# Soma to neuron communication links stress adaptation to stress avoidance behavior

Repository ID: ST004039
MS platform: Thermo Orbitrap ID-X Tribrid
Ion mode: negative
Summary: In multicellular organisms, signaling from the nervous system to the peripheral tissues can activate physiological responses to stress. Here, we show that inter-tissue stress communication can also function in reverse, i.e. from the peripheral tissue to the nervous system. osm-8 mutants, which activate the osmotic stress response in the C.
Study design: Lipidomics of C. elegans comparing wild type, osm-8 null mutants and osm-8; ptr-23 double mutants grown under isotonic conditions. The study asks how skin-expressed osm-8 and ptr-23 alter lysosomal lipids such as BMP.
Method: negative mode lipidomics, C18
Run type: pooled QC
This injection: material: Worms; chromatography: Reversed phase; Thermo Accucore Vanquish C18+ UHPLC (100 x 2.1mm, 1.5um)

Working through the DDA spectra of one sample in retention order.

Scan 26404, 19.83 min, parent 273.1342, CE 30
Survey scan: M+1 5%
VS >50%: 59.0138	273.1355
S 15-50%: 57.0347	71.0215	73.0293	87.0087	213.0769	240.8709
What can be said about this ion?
Ion formula C13H21O6-; adduct and structure open.
Peak assignments: 273.1355 C13H21O6- precursor; 213.0769 C10H13O5-; 87.0087 C3H3O3-; 73.0293 C3H5O2-; 59.0138 C2H3O2-; 57.0347 C3H5O-

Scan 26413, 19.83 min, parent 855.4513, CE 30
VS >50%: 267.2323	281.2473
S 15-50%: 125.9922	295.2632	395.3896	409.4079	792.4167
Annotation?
No annotation.

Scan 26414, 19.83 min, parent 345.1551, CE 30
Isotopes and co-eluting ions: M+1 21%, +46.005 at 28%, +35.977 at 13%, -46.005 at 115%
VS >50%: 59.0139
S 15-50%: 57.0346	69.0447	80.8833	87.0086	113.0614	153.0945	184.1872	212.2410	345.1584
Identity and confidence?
Ion formula C16H25O8-; adduct and structure open.
Peak assignments: 345.1584 C16H25O8- precursor; 113.0614 C6H9O2-; 87.0086 C3H3O3-; 59.0139 C2H3O2-; 57.0346 C3H5O-

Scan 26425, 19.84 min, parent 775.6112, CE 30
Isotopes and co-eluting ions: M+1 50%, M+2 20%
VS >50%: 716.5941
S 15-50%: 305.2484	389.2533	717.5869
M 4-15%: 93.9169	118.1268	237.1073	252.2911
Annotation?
Unknown.

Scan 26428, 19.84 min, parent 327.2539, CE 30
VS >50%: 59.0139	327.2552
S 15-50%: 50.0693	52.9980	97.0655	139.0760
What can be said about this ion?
Ion formula C19H35O4-; adduct and structure open.
Peak assignments: 327.2552 C19H35O4- precursor; 139.0760 C8H11O2-; 97.0655 C6H9O-; 59.0139 C2H3O2-

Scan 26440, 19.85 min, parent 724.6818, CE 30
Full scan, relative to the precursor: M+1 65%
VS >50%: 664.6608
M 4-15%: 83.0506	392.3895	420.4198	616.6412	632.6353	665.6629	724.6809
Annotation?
Lipid Cer 43:0;O2 (C43H87NO3, [M+CH3COO]-); chains and positions are not fixed.
Peak assignments: 724.6809 C45H90NO5- precursor; 664.6608 C43H86NO3-; 632.6353 C42H82NO2-; 616.6412 C42H82NO-; 392.3895 C26H50NO-; 83.0506 C5H7O-

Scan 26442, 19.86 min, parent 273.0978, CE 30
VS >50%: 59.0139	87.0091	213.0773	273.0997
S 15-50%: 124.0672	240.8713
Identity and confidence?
Ion formula C12H17O7-; adduct and structure open.
Peak assignments: 273.0997 C12H17O7- precursor; 213.0773 C10H13O5-; 87.0091 C3H3O3-; 59.0139 C2H3O2-

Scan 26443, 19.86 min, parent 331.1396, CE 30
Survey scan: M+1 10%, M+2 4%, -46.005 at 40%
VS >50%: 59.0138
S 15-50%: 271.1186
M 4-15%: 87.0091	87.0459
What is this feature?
Ion formula C15H23O8-; adduct and structure open.
Peak assignments: 271.1186 C13H19O6-; 87.0459 C4H7O2-; 87.0091 C3H3O3-; 59.0138 C2H3O2-

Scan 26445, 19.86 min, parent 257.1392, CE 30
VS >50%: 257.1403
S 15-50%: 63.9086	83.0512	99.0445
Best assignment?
Ion formula C13H21O5-; adduct and structure open.
Peak assignments: 257.1403 C13H21O5- precursor; 99.0445 C5H7O2-; 83.0512 C5H7O-

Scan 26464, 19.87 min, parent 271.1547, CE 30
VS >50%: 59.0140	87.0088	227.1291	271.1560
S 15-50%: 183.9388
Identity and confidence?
Ion formula C14H23O5-; adduct and structure open.
Structure candidates, most likely first: dipentyl 2,3-dihydroxybutanedioate, CCCCCOC(=O)C(O)C(O)C(=O)OCCCCC as [M-H-H2O]-: 0.09; 2-(5-ethylnon-2-enoyloxy)-2-hydroxypropanoic acid, CCCCC(CC)CC=CC(=O)OC(C)(O)C(=O)O as [M-H]-: 0.03; not listed: 0.88
Peak assignments: 271.1560 C14H23O5- precursor; 227.1291 C12H19O4-; 87.0088 C3H3O3-; 59.0140 C2H3O2-

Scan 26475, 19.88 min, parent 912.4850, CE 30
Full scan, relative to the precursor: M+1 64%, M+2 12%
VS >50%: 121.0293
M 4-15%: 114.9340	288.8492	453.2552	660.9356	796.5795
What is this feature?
Unassigned.

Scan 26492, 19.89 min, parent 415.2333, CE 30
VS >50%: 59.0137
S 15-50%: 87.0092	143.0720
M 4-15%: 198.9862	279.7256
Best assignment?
Ion formula C21H35O8-; adduct and structure open.
Peak assignments: 143.0720 C7H11O3-; 87.0092 C3H3O3-; 59.0137 C2H3O2-

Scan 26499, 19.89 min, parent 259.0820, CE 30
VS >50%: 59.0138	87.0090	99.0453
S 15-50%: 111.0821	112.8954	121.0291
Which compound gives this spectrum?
Ion formula C11H15O7-; adduct and structure open.
Peak assignments: 121.0291 C7H5O2-; 111.0821 C7H11O-; 99.0453 C5H7O2-; 87.0090 C3H3O3-; 59.0138 C2H3O2-

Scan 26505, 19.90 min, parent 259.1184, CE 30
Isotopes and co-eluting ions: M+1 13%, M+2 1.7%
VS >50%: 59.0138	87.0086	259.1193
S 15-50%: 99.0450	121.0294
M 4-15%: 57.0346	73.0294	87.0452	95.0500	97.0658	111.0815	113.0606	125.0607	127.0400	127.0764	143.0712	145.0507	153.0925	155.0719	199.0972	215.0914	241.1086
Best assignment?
Ion formula C12H19O6-; adduct and structure open.
Peak assignments: 259.1193 C12H19O6- precursor; 241.1086 C12H17O5-; 199.0972 C10H15O4-; 155.0719 C8H11O3-; 153.0925 C9H13O2-; 145.0507 C6H9O4-; 143.0712 C7H11O3-; 127.0764 C7H11O2-; 127.0400 C6H7O3-; 125.0607 C7H9O2-; 121.0294 C7H5O2-; 113.0606 C6H9O2-; 111.0815 C7H11O-; 99.0450 C5H7O2-; 97.0658 C6H9O-; 95.0500 C6H7O-; 87.0452 C4H7O2-; 87.0086 C3H3O3-; 73.0294 C3H5O2-; 59.0138 C2H3O2-; 57.0346 C3H5O-

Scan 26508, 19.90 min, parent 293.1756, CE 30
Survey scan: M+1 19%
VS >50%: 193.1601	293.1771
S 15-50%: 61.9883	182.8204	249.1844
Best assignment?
Ion formula C17H25O4-; adduct and structure open.
Peak assignments: 293.1771 C17H25O4- precursor; 193.1601 C13H21O-

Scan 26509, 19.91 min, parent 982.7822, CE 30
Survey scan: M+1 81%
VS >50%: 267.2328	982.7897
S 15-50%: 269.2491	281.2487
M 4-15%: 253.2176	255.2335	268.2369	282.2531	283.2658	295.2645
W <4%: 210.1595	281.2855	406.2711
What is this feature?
Unknown.

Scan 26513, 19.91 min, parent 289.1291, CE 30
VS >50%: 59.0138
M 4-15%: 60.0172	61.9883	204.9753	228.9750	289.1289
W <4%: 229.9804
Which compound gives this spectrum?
Ion formula C13H21O7-; adduct and structure open. Another ion of the same compound would help confirm this.
Peak assignments: 289.1289 C13H21O7- precursor; 59.0138 C2H3O2-

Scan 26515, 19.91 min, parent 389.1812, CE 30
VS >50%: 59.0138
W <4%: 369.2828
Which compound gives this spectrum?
Ion formula C18H29O9-; adduct and structure open.
Peak assignments: 59.0138 C2H3O2-

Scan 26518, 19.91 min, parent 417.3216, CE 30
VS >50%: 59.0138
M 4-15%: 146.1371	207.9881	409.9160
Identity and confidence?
Ion formula C23H45O6-; adduct and structure open.
Peak assignments: 59.0138 C2H3O2-

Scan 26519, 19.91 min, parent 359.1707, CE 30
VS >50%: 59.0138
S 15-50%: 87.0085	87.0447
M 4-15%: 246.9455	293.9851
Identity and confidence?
Ion formula C17H27O8-; adduct and structure open.
Peak assignments: 87.0447 C4H7O2-; 87.0085 C3H3O3-; 59.0138 C2H3O2-

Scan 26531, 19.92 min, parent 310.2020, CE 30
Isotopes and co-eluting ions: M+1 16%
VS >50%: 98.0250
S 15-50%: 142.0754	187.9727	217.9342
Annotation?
Ion formula C17H28NO4-; adduct and structure open.
Peak assignments: 98.0250 C4H4NO2-

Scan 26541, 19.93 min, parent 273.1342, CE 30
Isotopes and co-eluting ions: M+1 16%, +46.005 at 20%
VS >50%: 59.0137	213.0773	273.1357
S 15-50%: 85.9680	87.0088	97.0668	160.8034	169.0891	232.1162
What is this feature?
Ion formula C13H21O6-; adduct and structure open.
Peak assignments: 273.1357 C13H21O6- precursor; 213.0773 C10H13O5-; 97.0668 C6H9O-; 87.0088 C3H3O3-; 59.0137 C2H3O2-

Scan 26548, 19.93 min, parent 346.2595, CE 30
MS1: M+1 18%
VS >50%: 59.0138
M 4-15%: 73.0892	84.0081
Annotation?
Ion formula C18H36NO5-; adduct and structure open.
Peak assignments: 84.0081 C3H2NO2-; 59.0138 C2H3O2-

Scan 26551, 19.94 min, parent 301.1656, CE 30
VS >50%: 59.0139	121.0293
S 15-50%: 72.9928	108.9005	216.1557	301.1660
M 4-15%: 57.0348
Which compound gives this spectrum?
Ion formula C15H25O6-; adduct and structure open.
Peak assignments: 301.1660 C15H25O6- precursor; 121.0293 C7H5O2-; 72.9928 C2HO3-; 59.0139 C2H3O2-; 57.0348 C3H5O-

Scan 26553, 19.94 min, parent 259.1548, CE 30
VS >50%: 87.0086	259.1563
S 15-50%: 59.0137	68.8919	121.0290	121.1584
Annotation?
Ion formula C13H23O5-; adduct and structure open.
Peak assignments: 259.1563 C13H23O5- precursor; 121.0290 C7H5O2-; 87.0086 C3H3O3-; 59.0137 C2H3O2-
